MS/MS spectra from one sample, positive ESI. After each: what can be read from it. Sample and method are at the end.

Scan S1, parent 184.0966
55.0545	237 <C4H7+>
67.0543	190 <C5H7+>
79.0542	130 <C6H7+>
81.0698	317 <C6H9+>
83.0490	149 <C5H7O+>
93.0698	193 <C7H9+ (C2H5NO3 lost)>
95.0854	150 <C7H11+ (C2H3NO3 lost)>
107.0855	137 <C8H11+ (CH3NO3 lost)>
111.0439	413 <C6H7O2+ (C3H7NO lost)>
119.0854	131
121.1011	207
123.0439	433 <C7H7O2+ (C2H7NO lost)>
123.0802	164 <C8H11O+ (CH3NO2 lost)>
125.0596	442 <C7H9O2+ (C2H5NO lost)>
139.0752	504 <C8H11O2+ (CH3NO lost)>
165.0908	317
167.0700	282 <C9H11O3+ (NH3 lost)>
184.0970	999 <C9H14NO3+ (precursor)>
What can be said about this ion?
C9H14NO3+; most likely C9H13NO3 as [M+H]+. No structure assigned. Eluted at 90 s.
Possible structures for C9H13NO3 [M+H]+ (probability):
- 0.19 3-Aipta, CC(=O)C1=C(O)C(C(C)C)NC1=O
- 0.81 other

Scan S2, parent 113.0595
57.0337	31 <C3H5O+ (C3H4O lost)>
67.0543	160 <C5H7+ (CH2O2 lost)>
68.0495	72
69.0335	604 <C4H5O+ (C2H4O lost)>
69.0699	49 <C5H9+ (CO2 lost)>
70.0287	105
71.0491	92 <C4H7O+ (C2H2O lost)>
72.9370	143
79.0542	43
85.0646	40 <C5H9O+ (CO lost)>
90.9476	92
95.0126	33
95.0490	129 <C6H7O+ (H2O lost)>
96.0079	65
96.0807	63
108.9582	29
113.0595	999 <C6H9O2+ (precursor)>
What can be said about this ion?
The ion is C6H9O2+. Eluted at 90 s.
Possible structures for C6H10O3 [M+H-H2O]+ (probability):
- 0.14 (Hydroxyethyl)methacrylate, C=C(C)C(=O)OCCO
- 0.86 other

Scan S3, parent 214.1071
57.0701	106 <C4H9+>
62.9819	58
85.0647	75 <C5H9O+>
86.0963	111 <C5H12N+>
111.0439	60 <C6H7O2+>
127.0128	405
149.9402	71
151.0732	58
171.0389	323
172.0965	999 <C8H14NO3+ (C2H2O lost)>
173.1001	45
196.0963	50 <C10H14NO3+ (H2O lost)>
214.1071	236 <C10H16NO4+ (precursor)>
Best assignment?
The ion is C10H16NO4+. Eluted at 92 s.

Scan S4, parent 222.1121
84.0807	96 <C5H10N+>
86.0599	108 <C4H8NO+>
91.0541	58 <C7H7+>
96.0806	79 <C6H10N+>
97.0885	627
107.0854	69 <C8H11+>
117.0697	157 <C9H9+>
119.0854	81 <C9H11+>
120.0806	95 <C8H10N+>
134.0962	112 <C9H12N+ (C3H4O3 lost)>
135.0802	422 <C9H11O+ (C3H5NO2 lost)>
138.0547	52 <C7H8NO2+ (C5H8O lost)>
139.0990	166
145.0646	153 <C10H9O+ (C2H7NO2 lost)>
162.0910	382 <C10H12NO+ (C2H4O2 lost)>
163.0751	296 <C10H11O2+ (C2H5NO lost)>
180.1016	999 <C10H14NO2+ (C2H2O lost)>
222.1121	677 <C12H16NO3+ (precursor)>
Annotation?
The ion is C12H16NO3+. Eluted at 95 s.

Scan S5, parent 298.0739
130.0649	94 <C9H8N+>
164.0525	57 <C9H10NS+>
173.0545	44
173.0832	90
205.0806	74
206.0632	457 <C11H12NOS+ (C2H4O4 lost)>
210.0580	71 <C10H12NO2S+ (C3H4O3 lost)>
234.0581	64 <C12H12NO2S+ (CH2O2 + H2O lost)>
237.1068	60
249.1067	42
252.0685	999 <C12H14NO3S+ (CH2O2 lost)>
253.0715	74
298.0738	315 <C13H16NO5S+ (precursor)>
Best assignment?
C13H16NO5S+; most likely C13H15NO5S as [M+H]+. No structure assigned. Eluted at 95 s.

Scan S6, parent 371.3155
55.0546	117 <C4H7+>
57.0701	274 <C4H9+>
71.0855	310 <C5H11+>
83.0492	98 <C5H7O+>
101.0596	540 <C5H9O2+>
111.0440	579 <C6H7O2+>
129.0544	974 <C6H9O3+>
147.0650	999 <C6H11O4+>
Annotation?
Level 2: Di(2-ethylhexyl) adipate | C22H42O4 | [M+H]+ | CCCCC(CC)COC(=O)CCCCC(=O)OCC(CC)CCCC. Belongs to Lipids and lipid-like molecules / Fatty Acyls. Eluted at 96 s.

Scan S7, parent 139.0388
65.0386	168 <C5H5+ (C2H2O3 lost)>
67.0543	112 <C5H7+ (C2O3 lost)>
69.0335	43 <C4H5O+ (C3H2O2 lost)>
83.0490	92 <C5H7O+ (C2O2 lost)>
93.0334	177 <C6H5O+ (CH2O2 lost)>
93.0698	75
95.0490	352 <C6H7O+ (CO2 lost)>
96.0523	41
97.0283	116 <C5H5O2+ (C2H2O lost)>
111.0439	98 <C6H7O2+ (CO lost)>
116.9657	64
120.0524	44
121.0282	999 <C7H5O2+ (H2O lost)>
122.0316	64
139.0389	210 <C7H7O3+ (precursor)>
Best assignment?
The ion is C7H7O3+. Eluted at 97 s.

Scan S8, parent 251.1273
56.9650	146
67.0543	341 <C5H7+>
95.0490	999 <C6H7O+>
116.1068	116
137.0594	125 <C8H9O2+>
150.0547	174
163.0752	115 <C10H11O2+ (C4H8O2 lost)>
165.0542	160 <C9H9O3+ (C5H10O lost)>
177.0906	149 <C11H13O2+ (C3H6O2 lost)>
183.0649	195 <C9H11O4+ (C5H8 lost)>
191.0700	267 <C11H11O3+ (C3H8O lost)>
200.1460	178
201.0754	134
205.0859	126 <C12H13O3+ (C2H6O lost)>
205.1219	119 <C13H17O2+ (CH2O2 lost)>
233.1167	236 <C14H17O3+ (H2O lost)>
237.0432	175
251.1277	240 <C14H19O4+ (precursor)>
Which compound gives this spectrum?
C14H19O4+; most likely C14H18O4 as [M+H]+. No structure assigned. Eluted at 97 s.

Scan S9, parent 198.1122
67.0543	238 <C5H7+>
79.0541	170 <C6H7+>
95.0490	999 <C6H7O+>
97.0283	155 <C5H5O2+>
107.0854	251 <C8H11+ (C2H5NO3 lost)>
111.0439	205 <C6H7O2+ (C4H9NO lost)>
126.0265	184
135.0802	504 <C9H11O+ (CH5NO2 lost)>
137.0596	226 <C8H9O2+ (C2H7NO lost)>
139.0388	242 <C7H7O3+ (C3H9N lost)>
140.0421	169
153.0908	200 <C9H13O2+ (CH3NO lost)>
154.0942	488
157.0490	304
163.0751	298 <C10H11O2+ (H2O + NH3 lost)>
181.0853	329 <C10H13O3+ (NH3 lost)>
181.1044	158
182.0896	291
Identity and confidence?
C10H16NO3+; most likely C10H12O3 as [M+NH4]+. No structure assigned. Eluted at 98 s.

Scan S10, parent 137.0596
67.0542	51 <C5H7+ (C3H2O2 lost)>
79.0542	55 <C6H7+ (C2H2O2 lost)>
81.0698	114 <C6H9+ (C2O2 lost)>
91.0541	429 <C7H7+ (CH2O2 lost)>
95.0490	618 <C6H7O+ (C2H2O lost)>
109.0283	95 <C6H5O2+ (C2H4 lost)>
109.0646	96 <C7H9O+ (CO lost)>
119.0490	999 <C8H7O+ (H2O lost)>
120.0442	70
120.0524	74
127.0387	55
137.0595	321 <C8H9O2+ (precursor)>
Identity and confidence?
The ion is C8H9O2+. Eluted at 98 s.

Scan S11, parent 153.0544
67.0543	88 <C5H7+ (C3H2O3 lost)>
71.0491	80 <C4H7O+ (C4H2O2 lost)>
79.0541	646 <C6H7+ (C2H2O3 lost)>
81.0698	211 <C6H9+ (C2O3 lost)>
83.0490	534 <C5H7O+ (C3H2O2 lost)>
93.0698	153
107.0490	243 <C7H7O+ (CH2O2 lost)>
107.0854	385
109.0646	74 <C7H9O+ (CO2 lost)>
110.0599	590
111.0439	149 <C6H7O2+ (C2H2O lost)>
117.0697	87
125.0231	999 <C6H5O3+ (C2H4 lost)>
125.0595	77 <C7H9O2+ (CO lost)>
135.0439	466 <C8H7O2+ (H2O lost)>
135.0802	154
135.0914	149
153.0544	270 <C8H9O3+ (precursor)>
Annotation?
The ion is C8H9O3+. Possibly formed in the source. Eluted at 98 s.

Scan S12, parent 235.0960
56.9650	66
95.0490	75 <C6H7O+>
161.0958	178 <C11H13O+ (C2H2O3 lost)>
165.0544	593 <C9H9O3+ (C4H6O lost)>
170.9964	73
174.0674	101 <C11H10O2+•>
175.0751	311 <C11H11O2+ (C2H4O2 lost)>
179.1066	54 <C11H15O2+ (C2O2 lost)>
185.0593	170 <C12H9O2+ (CH6O2 lost)>
189.0067	101
189.0908	366 <C12H13O2+ (CH2O2 lost)>
191.0700	201 <C11H11O3+ (C2H4O lost)>
193.0491	150 <C10H9O4+ (C3H6 lost)>
207.0649	96 <C11H11O4+ (C2H4 lost)>
213.0063	68
217.0856	999 <C13H13O3+ (H2O lost)>
218.0896	62
235.0959	655 <C13H15O4+ (precursor)>
Which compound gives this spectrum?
The ion is C13H15O4+. Eluted at 99 s.

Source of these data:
Sample origin: Alternaria
Mass spectrometer: Q Exactive
Study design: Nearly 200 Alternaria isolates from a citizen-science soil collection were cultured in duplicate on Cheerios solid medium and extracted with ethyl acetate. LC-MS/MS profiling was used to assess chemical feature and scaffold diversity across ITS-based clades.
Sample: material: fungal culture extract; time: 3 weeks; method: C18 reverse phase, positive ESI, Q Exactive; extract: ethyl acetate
Study: Chemical and Genetic Fungal Diversity
Tags: LCMS, ALTERNARIA
MassIVE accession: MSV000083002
